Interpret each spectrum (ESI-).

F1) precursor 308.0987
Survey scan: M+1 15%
strong (>30%): 128.035 [C5H6NO3-]
medium (5-30%): 143.026 144.029 [C5H6NO4-]
ID: C11H18NO9-; most likely C11H19NO9 as [M-H]-. No structure assigned. Retention 448 s. Energy setting: 35.
Chance of each structure for C11H19NO9 [M-H]-: NC(CCC(=O)OC1OC(CO)C(O)C(O)C1O)C(=O)O (0.21); NC(CCC(=O)OC(C=O)C(O)C(O)C(O)CO)C(=O)O (0.05); NC(CCC(=O)O)C(=O)OCC(O)C(O)C(O)C(O)C=O (0.05); not listed (0.69)

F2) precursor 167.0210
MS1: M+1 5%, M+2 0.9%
strong (>30%): 41.998 [CNO-] 79.981 61.970
medium (5-30%): 124.015 [C4H2N3O2- (HNCO lost)] 167.020 [C5H3N4O3- (precursor)] 69.009 [C2HN2O- (C3H2N2O2 lost)] 96.020 [C3H2N3O- (C2HNO2 lost)] 63.962 68.995 97.004 [C3HN2O2- (C2H2N2O lost)] 86.024
ID: The ion is C5H3N4O3-. Class: Imidazopyrimidines. Retention 479 s. Energy setting: 35.

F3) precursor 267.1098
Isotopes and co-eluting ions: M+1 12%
strong (>30%): 154.062 [C6H8N3O2-] 93.045 [C5H5N2-]
medium (5-30%): 58.029 [C2H4NO-] 110.072 [C5H8N3-] 70.029 [C3H4NO-] 81.045 [C4H5N2-] 164.082 [C8H10N3O-] 137.035 [C6H5N2O2-] 127.051 146.072 74.024
weak (<5%): 72.009 67.030 [C3H3N2-]
ID: C11H16N4O4, seen as [M-H]-. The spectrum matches N-Acetyl-L-carnosine, CC(=O)NCCC(=O)NC(Cc1cnc[nH]1)C(=O)O (MSI level 2). Class: Organic acids and derivatives / Peptidomimetics. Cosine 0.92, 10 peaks. Retention 491 s. Energy setting: 35.

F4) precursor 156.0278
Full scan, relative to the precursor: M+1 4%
strong (>30%): 74.024 [C2H4NO2- (C2H3NaO2 lost)] 59.013 [C2H3O2- (C2H4NNaO2 lost)]
medium (5-30%): 60.017
ID: The ion is C4H7NNaO4-. Another ion of the same compound would help confirm this. Retention 497 s. Energy setting: 35.

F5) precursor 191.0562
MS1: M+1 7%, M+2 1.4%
strong (>30%): 85.029 [C4H5O2-] 44.998 [CHO2-] 191.055 [C7H11O6- (precursor)]
medium (5-30%): 59.013 [C2H3O2- acetate or sugar cross-ring ion] 87.008 [C3H3O3-] 93.034 [C6H5O- (CH6O5 lost)] 43.018 [C2H3O-] 41.003 [C2HO-] 71.013 [C3H3O2-] 57.034 [C3H5O-] 127.040 [C6H7O3- (CH2O2 + H2O lost)] 67.019 [C4H3O-] 81.034 [C5H5O-] 83.050 [C5H7O-] 109.029 [C6H5O2- (CH6O4 lost)] 69.034 [C4H5O-]
weak (<5%): 73.029 [C3H5O2-] 111.008
ID: Quinic acid, C7H12O6, [M-H]-, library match (level 2). SMILES O=C(O)C1(O)CC(O)C(O)C(O)C1. Retention 498 s. Energy setting: 35.

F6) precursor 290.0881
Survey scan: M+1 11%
strong (>30%): 87.008 [C3H3O3-] 128.035 [C5H6NO3-] 59.013 [C2H3O2-] 112.985
medium (5-30%): 55.019 [C3H3O-] 68.995 58.030 [C2H4NO-] 96.045 [C5H6NO-] 71.014 [C3H3O2-] 200.055 [C8H10NO5- (C3H6O3 lost)] 112.040 [C5H6NO2-] 116.928 239.000 109.029 [C6H5O2-] 81.034 [C5H5O-] 273.233 126.056 [C6H8NO2-] 113.988
ID: C11H16NO8-; most likely C11H17NO8 as [M-H]-. No structure assigned. Retention 502 s. Energy setting: 35.
Chance of each structure for C11H17NO8 [M-H]-: 5-N-Acetyl-2-deoxy-2,3-didehydro-neuraminic acid, CC(=O)NC1C(O)C=C(C(=O)O)OC1C(O)C(O)CO (0.21); C=C(OC1C(O)C(CO)OC(O)C1NC(C)=O)C(=O)O (0.04); CC(=O)NC1C2CC(O)(OC1C(O)C(O)CO)C(=O)O2 (0.04); not listed (0.71)

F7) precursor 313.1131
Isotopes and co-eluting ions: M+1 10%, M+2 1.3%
strong (>30%): 145.061 [C5H9N2O3-] 127.051 [C5H7N2O2-]
medium (5-30%): 128.035 [C5H6NO3-] 109.040 [C5H5N2O-]
ID: The ion is C10H18N4NaO6-. Another ion of the same compound would help confirm this. Retention 507 s. Energy setting: 35.

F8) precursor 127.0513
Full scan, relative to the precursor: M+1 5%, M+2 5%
strong (>30%): 41.998 [CNO- (C4H7NO lost)]
medium (5-30%): 127.051 [C5H7N2O2- (precursor)] 82.029 [C4H4NO- (CH3NO lost)]
ID: The ion is C5H7N2O2-. Retention 508 s. Energy setting: 35.

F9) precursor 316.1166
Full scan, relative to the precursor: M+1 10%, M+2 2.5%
strong (>30%): 59.013 [C2H3O2-] 78.959 [O3P-] 242.079 [C7H17NO6P- (C3H6O2 lost)]
medium (5-30%): 168.042 [C4H11NO4P-] 152.995 [C3H6O5P-]
ID: The ion is C10H23NO8P-. Retention 508 s. Energy setting: 35.

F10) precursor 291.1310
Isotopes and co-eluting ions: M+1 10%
strong (>30%): 145.061 [C5H9N2O3-] 127.051 [C5H7N2O2-]
medium (5-30%): 128.035 [C5H6NO3-] 109.040 [C5H5N2O-] 84.045 [C4H6NO-]
ID: The ion is C10H19N4O6-. Class: Carboxylic acids and derivatives. Retention 509 s. Energy setting: 35.

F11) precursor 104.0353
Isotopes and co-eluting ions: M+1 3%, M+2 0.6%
strong (>30%): 74.024 [C2H4NO2- glycinate]
medium (5-30%): 104.035 [C3H6NO3- (precursor)]
ID: Best structure, with high confidence: SERINE, NC(CO)C(=O)O (C3H7NO3, [M-H]-). Class: Carboxylic acids and derivatives. Retention 511 s. Energy setting: 35.
Chance of each structure for C3H7NO3 [M-H]-: SERINE, NC(CO)C(=O)O (0.91); not listed (0.09)

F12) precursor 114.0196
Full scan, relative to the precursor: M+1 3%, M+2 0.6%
strong (>30%): 41.998 [CNO- (C3H4O2 lost)]
medium (5-30%): 68.995 70.029 [C3H4NO- (CO2 lost)] 69.999
ID: The ion is C4H4NO3-. Retention 517 s. Energy setting: 35.

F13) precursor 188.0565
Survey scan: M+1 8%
strong (>30%): 102.056 [C4H8NO2- (C3H2O3 lost)] 59.013 [C2H3O2- acetate or sugar cross-ring ion] 128.035 [C5H6NO3- (C2H4O2 lost)]
medium (5-30%): 100.076 [C5H10NO- (C2O4 lost)] 58.029 [C2H4NO-] 41.998 [CNO-] 54.035 [C3H4N-] 144.066 [C6H10NO3- (CO2 lost)] 188.056 [C7H10NO5- (precursor)] 74.025 [C2H4NO2- glycinate] 64.060
weak (<5%): 124.944 88.040 130.031 141.123
ID: [M-H]- of N-acetyl-dl-glutamic acid (C7H11NO5); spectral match. CC(O)=NC(CCC(=O)O)C(=O)O. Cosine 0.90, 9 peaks. Retention 519 s. Energy setting: 35.

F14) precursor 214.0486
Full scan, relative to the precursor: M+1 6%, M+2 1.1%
strong (>30%): 78.959 [O3P-]
medium (5-30%): 140.011 [C2H7NO4P- (C3H6O2 lost)]
ID: The ion is C5H13NO6P-. Class: Glycerophospholipids. Retention 519 s. Energy setting: 35.

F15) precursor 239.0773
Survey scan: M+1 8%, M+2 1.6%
strong (>30%): 59.013 [C2H3O2-]
weak (<5%): 87.008 [C3H3O3-] 179.055 [C6H11O6- (C2H4O2 lost)]
ID: The ion is C8H15O8-. Class: Organooxygen compounds. Retention 520 s. Energy setting: 35.

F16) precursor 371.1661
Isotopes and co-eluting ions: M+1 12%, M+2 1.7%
strong (>30%): 131.082 [C5H11N2O2-]
medium (5-30%): 174.088 [C6H12N3O3-]
ID: The ion is C12H24N6NaO6-. Another ion of the same compound would help confirm this. Retention 520 s. Energy setting: 35.

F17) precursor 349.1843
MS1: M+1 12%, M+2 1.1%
strong (>30%): 131.082 [C5H11N2O2-]
medium (5-30%): 174.088 [C6H12N3O3-]
ID: The ion is C12H25N6O6-. Class: Carboxylic acids and derivatives. Retention 521 s. Energy setting: 35.

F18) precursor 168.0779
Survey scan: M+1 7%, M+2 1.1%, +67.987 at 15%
strong (>30%): 72.009 [C2H2NO2- (C5H8N2 lost)] 168.077 [C7H10N3O2- (precursor)] 151.051 [C7H7N2O2- (NH3 lost)]
medium (5-30%): 107.061 [C6H7N2- (CH3NO2 lost)] 41.998 [CNO-] 44.998 [CHO2-]
ID: The ion is C7H10N3O2-. Class: Carboxylic acids and derivatives. Retention 535 s. Energy setting: 35.

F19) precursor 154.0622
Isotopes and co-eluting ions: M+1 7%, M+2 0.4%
strong (>30%): 59.013 [C2H3O2- (C4H5N3 lost)]
ID: The ion is C6H8N3O2-. Retention 535 s. Energy setting: 35.

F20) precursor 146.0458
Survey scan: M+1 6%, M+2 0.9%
strong (>30%): 102.056 [C4H8NO2- (CO2 lost)]
medium (5-30%): 128.035 [C5H6NO3- (H2O lost)] 146.045 [C5H8NO4- (precursor)]
ID: The ion is C5H8NO4-. Class: Carboxylic acids and derivatives. Retention 536 s. Energy setting: 35.

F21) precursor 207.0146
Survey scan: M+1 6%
strong (>30%): 75.008 [C2H3O3-] 135.029 [C4H7O5- (C2O3 lost)]
medium (5-30%): 59.013 [C2H3O2-]
weak (<5%): 89.024 [C3H5O3-] 71.013 [C3H3O2-]
ID: C6H7O8-; most likely C6H8O8 as [M-H]-. No structure assigned. Retention 541 s. Energy setting: 35.
Chance of each structure for C6H8O8 [M-H]-: 3,4-dihydroxy-2-oxalooxybutanoic acid, O=C(O)C(=O)OC(C(=O)O)C(O)CO (0.37); 2,3-dihydroxy-4-oxalooxybutanoic acid, O=C(O)C(=O)OCC(O)C(O)C(=O)O (in silico) (0.07); 2,4-dihydroxy-3-oxalooxybutanoic acid, O=C(O)C(=O)OC(CO)C(O)C(=O)O (in silico) (0.03); not listed (0.53)

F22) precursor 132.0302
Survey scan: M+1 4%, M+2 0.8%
strong (>30%): 88.040 [C3H6NO2- (CO2 lost)]
medium (5-30%): 71.013 [C3H3O2- (CH3NO2 lost)] 132.030 [C4H6NO4- (precursor)] 115.003 [C4H3O4- (NH3 lost)]
weak (<5%): 72.009 [C2H2NO2- (C2H4O2 lost)]
ID: Best structure, with high confidence: Aspartic acid, NC(CC(=O)O)C(=O)O (C4H7NO4, [M-H]-). Retention 542 s. Energy setting: 35.
Chance of each structure for C4H7NO4 [M-H]-: Aspartic acid, NC(CC(=O)O)C(=O)O (0.97); not listed (0.03)

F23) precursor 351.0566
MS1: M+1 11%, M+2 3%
strong (>30%): 115.003 [C4H3O4-] 175.024 [C6H7O6-] 87.008 [C3H3O3-] 59.013 [C2H3O2-]
medium (5-30%): 71.013 [C3H3O2-] 351.056 [C12H15O12- (precursor)] 113.024 [C5H5O3-] 85.029 [C4H5O2-] 174.016 99.008 [C4H3O3-] 112.987 [C4HO4-] 72.993 [C2HO3-]
weak (<5%): 157.014 [C6H5O5-] 73.029 [C3H5O2-] 139.003
ID: The ion is C12H15O12-. Class: Dihydrofurans. Retention 546 s. Energy setting: 35.

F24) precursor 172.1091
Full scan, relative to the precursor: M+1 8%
strong (>30%): 57.045 [C2H5N2-] 172.108 [C7H14N3O2- (precursor)] 40.019 [C2H2N-] 41.998 131.082 [C5H11N2O2- (C2H3N lost)] 113.072 [C5H9N2O- (C2H5NO lost)]
medium (5-30%): 41.014 154.098 [C7H12N3O- (H2O lost)] 117.128 82.934 159.101 42.950 60.088 123.127
ID: [M-H]- of C7H15N3O2. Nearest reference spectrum NIO, NC(CCCN=C(C)N)C(=O)O; the fit is partial, so an isomer is as likely. Class: Organic acids and derivatives > Carboxylic acids and derivatives. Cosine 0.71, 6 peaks. Retention 548 s. Energy setting: 35.

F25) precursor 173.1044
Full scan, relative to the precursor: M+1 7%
strong (>30%): 131.082 [C5H11N2O2- (CH2N2 lost)]
medium (5-30%): 41.014
ID: The ion is C6H13N4O2-. Class: Carboxylic acids and derivatives. Retention 555 s. Energy setting: 35.

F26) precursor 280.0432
strong (>30%): 74.007 [C2H4NS-] 159.023 [C5H7N2O2S-] 120.012 [C3H6NO2S-] 115.033 [C4H7N2S-]
medium (5-30%): 86.024 [C3H4NO2-] 64.952 [HS2-] 161.038 [C5H9N2O2S-] 71.991 [C2H2NS-] 97.125 67.048 127.831
ID: The ion is C8H14N3O4S2-. Class: Carboxylic acids and derivatives. Retention 555 s. Energy setting: 35.

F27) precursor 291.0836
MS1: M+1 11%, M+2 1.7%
strong (>30%): 88.040 [C3H6NO2-] 159.113 [C7H15N2O2-] 157.098 [C7H13N2O2-]
medium (5-30%): 291.083 [C10H15N2O8- (precursor)] 75.008 [C2H3O3-] 132.030 [C4H6NO4-] 114.056 [C5H8NO2-] 145.098 [C6H13N2O2-] 201.087 [C8H13N2O4- (C2H2O4 lost)] 143.082 [C6H11N2O2-] 86.024 [C3H4NO2-] 273.072 [C10H13N2O7- (H2O lost)] 129.066 [C5H9N2O2-] 185.092 [C8H13N2O3-] 171.077 [C7H11N2O3-] 187.072 [C7H11N2O4-] 215.067 [C8H11N2O5- (C2H4O3 lost)] 59.013 [C2H3O2- acetate or sugar cross-ring ion]
ID: C10H16N2O8, seen as [M-H]-. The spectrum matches EDTA, C(C(=O)O)N(CCN(CC(=O)O)CC(=O)O)CC(=O)O (MSI level 2). Retention 560 s. Energy setting: 35.

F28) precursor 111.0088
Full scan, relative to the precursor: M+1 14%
strong (>30%): 41.003 [C2HO- (C3H2O2 lost)] 67.019 [C4H3O- (CO2 lost)] 111.008 [C5H3O3- (precursor)] 41.998
medium (5-30%): 43.019 40.019
ID: The ion is C5H3O3-. May be an in-source fragment. Retention 561 s. Energy setting: 35.

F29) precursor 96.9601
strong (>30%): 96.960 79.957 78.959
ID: The ion is HO4S-. May be an in-source fragment. Retention 561 s. Energy setting: 35.

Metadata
Species: Homo sapiens
Instrument: Thermo Orbitrap Fusion Lumos Tribrid
Method: HILIC negative
Clinical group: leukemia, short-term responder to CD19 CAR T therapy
Time: day 28 after CAR T infusion
Material: bone marrow serum
Treatment: CD19 CAR T cell therapy
This injection: sample source: Bone marrow serum
Title: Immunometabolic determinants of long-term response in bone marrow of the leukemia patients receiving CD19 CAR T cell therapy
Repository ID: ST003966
